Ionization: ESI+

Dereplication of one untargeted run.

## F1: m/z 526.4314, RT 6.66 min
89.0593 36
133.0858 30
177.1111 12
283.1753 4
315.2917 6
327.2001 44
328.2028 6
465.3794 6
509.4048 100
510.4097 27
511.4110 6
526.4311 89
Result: Likely formula C27H56O8 ([M+NH4]+, ion C27H60NO8+). Likely class: Organooxygen compounds. Confidence 0.91.
Possible structures for C27H56O8 [M+NH4]+ (probability): CCCCCCCCCCCCCOCCOCCOCCOCCOCCOCCOCCO, p=0.23; CC(C)CCCCCCCCCCOCCOCCOCCOCCOCCOCCOCCO, p=0.16; other, p=0.61
Fragment ions: 327.2001: C14H31O8+; 509.4048: C27H57O8+ (NH3 lost); 526.4311: precursor

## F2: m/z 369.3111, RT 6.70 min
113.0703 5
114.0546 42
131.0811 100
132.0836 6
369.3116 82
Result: Ion formula probably C21H41N2O3+. Confidence 0.79.
Fragment ions: 113.0703: C5H9N2O+; 114.0546: C5H8NO2+; 131.0811: C5H11N2O2+; 369.3116: precursor

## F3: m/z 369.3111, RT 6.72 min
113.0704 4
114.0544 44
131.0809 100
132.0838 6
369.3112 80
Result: Ion formula probably C21H41N2O3+. Confidence 0.79.
Fragment ions: 113.0704: C5H9N2O+; 114.0544: C5H8NO2+; 131.0809: C5H11N2O2+; 369.3112: precursor

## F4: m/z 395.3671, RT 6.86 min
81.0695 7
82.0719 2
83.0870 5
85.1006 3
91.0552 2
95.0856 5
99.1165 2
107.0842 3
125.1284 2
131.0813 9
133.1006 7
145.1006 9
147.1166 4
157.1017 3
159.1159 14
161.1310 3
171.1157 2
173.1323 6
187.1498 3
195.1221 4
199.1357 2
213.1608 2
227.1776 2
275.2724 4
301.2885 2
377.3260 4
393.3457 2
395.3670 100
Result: Composition C29H47+; not identified further. Likely class: Steroids and steroid derivatives. Confidence 0.98.
Possible structures for C29H50O2 [M+H-2H2O]+ (probability): Ikshusterol, CCC(CCC(C)C1CCC2C3C(O)C=C4CC(O)CCC4(C)C3CCC12C)C(C)C, p=0.31; CC(C)C(C)CCCC(C)C1CCC2C3C(O)C=C4CC(O)CCC4(C)C3CCC12C (in silico), p=0.03; other, p=0.66
Fragment ions: 81.0695: C6H9+; 85.1006: C6H13+; 95.0856: C7H11+; 99.1165: C7H15+; 107.0842: C8H11+; 133.1006: C10H13+; 145.1006: C11H13+; 147.1166: C11H15+; 159.1159: C12H15+; 161.1310: C12H17+; 171.1157: C13H15+; 173.1323: C13H17+; 227.1776: C17H23+; 275.2724: C20H35+; 301.2885: C22H37+ (C7H10 lost); 395.3670: precursor

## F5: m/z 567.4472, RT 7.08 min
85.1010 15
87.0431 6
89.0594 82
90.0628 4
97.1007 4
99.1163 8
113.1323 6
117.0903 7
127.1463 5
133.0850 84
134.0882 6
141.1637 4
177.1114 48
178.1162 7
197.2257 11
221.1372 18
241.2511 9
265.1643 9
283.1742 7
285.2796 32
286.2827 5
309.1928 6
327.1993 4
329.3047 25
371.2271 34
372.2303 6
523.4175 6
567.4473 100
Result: Likely formula C30H62O9 ([M+H]+, ion C30H63O9+). Confidence 0.96.
Possible structures for C30H62O9 [M+H]+ (probability): CCCCCCCCCCCCCCOCCOCCOCCOCCOCCOCCOCCOCCO, p=0.49; other, p=0.51
Fragment ions: 85.1010: C6H13+; 87.0431: C4H7O2+; 89.0594: C4H9O2+; 97.1007: C7H13+; 99.1163: C7H15+; 113.1323: C8H17+; 117.0903: C6H13O2+; 133.0850: C6H13O3+; 141.1637: C10H21+; 177.1114: C8H17O4+; 197.2257: C14H29+; 221.1372: C10H21O5+; 241.2511: C16H33O+; 265.1643: C12H25O6+; 283.1742: C12H27O7+; 327.1993: C14H31O8+; 329.3047: C20H41O3+; 371.2271: C16H35O9+; 523.4175: C28H59O8+ (C2H4O lost); 567.4473: precursor

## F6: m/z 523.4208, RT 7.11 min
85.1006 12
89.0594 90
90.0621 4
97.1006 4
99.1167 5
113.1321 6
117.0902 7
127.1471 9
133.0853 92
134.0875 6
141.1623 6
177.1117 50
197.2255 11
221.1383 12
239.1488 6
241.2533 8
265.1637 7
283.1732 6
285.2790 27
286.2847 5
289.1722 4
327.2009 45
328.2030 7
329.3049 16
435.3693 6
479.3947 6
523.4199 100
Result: Likely formula C28H58O8 ([M+H]+, ion C28H59O8+). Likely class: Organooxygen compounds. Confidence 0.96.
Possible structures for C28H58O8 [M+H]+ (probability): CCCCCCCCCCCCCCOCCOCCOCCOCCOCCOCCOCCO, p=0.45; other, p=0.55
Fragment ions: 85.1006: C6H13+; 97.1006: C7H13+; 99.1167: C7H15+; 113.1321: C8H17+; 117.0902: C6H13O2+; 127.1471: C9H19+; 141.1623: C10H21+; 197.2255: C14H29+; 239.1488: C10H23O6+; 265.1637: C12H25O6+; 283.1732: C12H27O7+; 327.2009: C14H31O8+; 329.3049: C20H41O3+; 523.4199: precursor

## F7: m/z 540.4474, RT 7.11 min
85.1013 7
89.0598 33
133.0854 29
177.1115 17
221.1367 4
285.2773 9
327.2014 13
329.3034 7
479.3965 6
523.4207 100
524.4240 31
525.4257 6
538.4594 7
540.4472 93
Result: Likely formula C28H58O8 ([M+NH4]+, ion C28H62NO8+). Likely class: Organooxygen compounds. Confidence 0.94.
Possible structures for C28H58O8 [M+NH4]+ (probability): CCCCCCCCCCCCCCOCCOCCOCCOCCOCCOCCOCCO, p=0.52; other, p=0.48
Fragment ions: 85.1013: C6H13+; 285.2773: C18H37O2+; 327.2014: C14H31O8+; 523.4207: C28H59O8+ (NH3 lost); 540.4472: precursor

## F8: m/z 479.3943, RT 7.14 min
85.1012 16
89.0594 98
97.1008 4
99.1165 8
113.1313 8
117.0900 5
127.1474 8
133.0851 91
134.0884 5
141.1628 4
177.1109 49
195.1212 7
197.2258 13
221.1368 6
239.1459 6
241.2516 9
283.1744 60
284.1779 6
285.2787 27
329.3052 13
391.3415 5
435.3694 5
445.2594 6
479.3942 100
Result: Likely formula C26H54O7 ([M+H]+, ion C26H55O7+). Likely class: Organooxygen compounds. Confidence 0.99.
Possible structures for C26H54O7 [M+H]+ (probability): 3,6,9,12,15,18-Hexaoxadotriacontan-1-ol, CCCCCCCCCCCCCCOCCOCCOCCOCCOCCOCCO, p=0.47; other, p=0.53
Fragment ions: 85.1012: C6H13+; 97.1008: C7H13+; 99.1165: C7H15+; 113.1313: C8H17+; 117.0900: C6H13O2+; 127.1474: C9H19+; 141.1628: C10H21+; 195.1212: C8H19O5+; 197.2258: C14H29+; 241.2516: C16H33O+; 283.1744: C12H27O7+; 285.2787: C18H37O2+; 391.3415: C22H47O5+ (C4H8O2 lost); 479.3942: precursor

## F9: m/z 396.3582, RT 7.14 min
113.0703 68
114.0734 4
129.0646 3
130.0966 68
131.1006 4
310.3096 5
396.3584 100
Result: Likely formula C23H45N3O2 ([M+H]+, ion C23H46N3O2+). Confidence 0.90.
Possible structures for C23H45N3O2 [M+H]+ (probability): CCCCCCCCCCCCCCCCCC(=O)NCCN1CCNC1=O (in silico), p=0.20; other, p=0.80
Fragment ions: 113.0703: C5H9N2O+; 129.0646: C5H9N2O2+; 130.0966: C5H12N3O+; 310.3096: C20H40NO+ (C3H6N2O lost); 396.3584: precursor

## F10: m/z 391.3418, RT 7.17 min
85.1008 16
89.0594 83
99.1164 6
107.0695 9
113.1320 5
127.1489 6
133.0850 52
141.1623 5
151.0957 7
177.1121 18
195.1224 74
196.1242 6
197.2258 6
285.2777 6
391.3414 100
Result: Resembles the [M+H]+ spectrum of 3,6,9,12-Tetraoxatetracosan-1-ol (CCCCCCCCCCCCOCCOCCOCCOCCO, m/z 363.3105); the precursor differs by +C2H4. Likely C22H46O5, observed as [M+H]+. Most simply C2H4 more (chain two carbons longer, or two methyls), position undetermined. The formula is firmer than the structure.
Fragment ions: 85.1008: C6H13+; 99.1164: C7H15+; 107.0695: C4H11O3+; 113.1320: C8H17+; 141.1623: C10H21+; 151.0957: C6H15O4+; 195.1224: C8H19O5+; 197.2258: C14H29+; 285.2777: C18H37O2+; 391.3414: precursor

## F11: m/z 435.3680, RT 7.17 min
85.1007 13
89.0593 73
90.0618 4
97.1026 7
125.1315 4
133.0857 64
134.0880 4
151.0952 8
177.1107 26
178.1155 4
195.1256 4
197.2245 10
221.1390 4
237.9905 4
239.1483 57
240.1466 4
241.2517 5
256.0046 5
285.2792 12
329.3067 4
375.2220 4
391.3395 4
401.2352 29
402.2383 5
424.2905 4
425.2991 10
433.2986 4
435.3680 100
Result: Likely formula C24H50O6 ([M+H]+, ion C24H51O6+). Likely class: Organooxygen compounds. Confidence 0.97.
Possible structures for C24H50O6 [M+H]+ (probability): CCCCCCCCCCCCCCOCCOCCOCCOCCOCCO, p=0.47; other, p=0.53
Fragment ions: 85.1007: C6H13+; 125.1315: C9H17+; 151.0952: C6H15O4+; 239.1483: C10H23O6+; 241.2517: C16H33O+; 391.3395: C22H47O5+ (C2H4O lost); 435.3680: precursor

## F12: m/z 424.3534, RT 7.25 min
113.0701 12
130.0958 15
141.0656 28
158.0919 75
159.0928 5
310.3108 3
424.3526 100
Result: Composition C24H46N3O3+; not identified further. Confidence 0.98.
Fragment ions: 113.0701: C5H9N2O+; 141.0656: C6H9N2O2+; 158.0919: C6H12N3O2+; 424.3526: precursor

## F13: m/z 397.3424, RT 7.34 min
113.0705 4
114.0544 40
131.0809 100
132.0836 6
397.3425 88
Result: Ion formula probably C23H45N2O3+. Confidence 0.79.
Fragment ions: 113.0705: C5H9N2O+; 114.0544: C5H8NO2+; 131.0809: C5H11N2O2+; 397.3425: precursor

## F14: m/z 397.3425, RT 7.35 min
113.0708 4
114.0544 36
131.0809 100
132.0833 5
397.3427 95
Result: Ion formula probably C23H45N2O3+. Confidence 0.79.
Fragment ions: 113.0708: C5H9N2O+; 114.0544: C5H8NO2+; 131.0809: C5H11N2O2+; 397.3427: precursor
